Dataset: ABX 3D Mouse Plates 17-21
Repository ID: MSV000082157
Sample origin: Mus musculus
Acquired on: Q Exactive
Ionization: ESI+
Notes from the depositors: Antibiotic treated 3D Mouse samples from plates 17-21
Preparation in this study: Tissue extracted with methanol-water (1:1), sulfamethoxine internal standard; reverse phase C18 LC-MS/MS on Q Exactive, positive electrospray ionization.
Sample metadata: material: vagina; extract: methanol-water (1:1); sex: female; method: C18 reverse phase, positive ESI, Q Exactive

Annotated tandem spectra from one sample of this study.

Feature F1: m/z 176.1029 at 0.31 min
{"mzs": [159.076, 70.065, 113.071, 84.081, 131.019, 130.086, 115.086, 116.070, 154.035, 85.040], "intensities": [100, 94, 85, 59, 52, 35, 23, 21, 18, 15], "assignment": ["C6H11N2O3+", "C4H8N+", "C5H9N2O+", "", "", "", "C5H11N2O+", "C5H10NO2+", "", ""]}
Tentative: Citrulline (C6H13N3O3, [M+H]+), NC(=O)NCCCC(N)C(=O)O, or a close isomer.

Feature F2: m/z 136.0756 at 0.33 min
{"mzs": [91.054, 136.076, 119.049, 92.057, 118.065, 120.052, 107.049, 109.065, 110.035, 94.040], "intensities": [100, 56, 56, 5, 4, 3, 3, 3, 2, 1], "assignment": ["C7H7+", "C8H10NO+ (precursor)", "C8H7O+", "", "C8H8N+", "", "", "", "", ""]}
Ion formula C8H10NO+; adduct and structure open. May be an in-source fragment.

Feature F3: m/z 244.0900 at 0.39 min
{"mzs": [112.050, 70.065, 172.952, 154.942, 84.081, 142.031, 98.984, 86.096, 166.068, 226.963], "intensities": [100, 18, 15, 12, 7, 4, 4, 3, 3, 3], "assignment": ["C4H6N3O+", "C4H8N+", "", "", "C5H10N+", "", "", "", "", ""]}
Ion formula C7H15N3NaO5+; adduct and structure open. Another ion of the same compound would help confirm this.
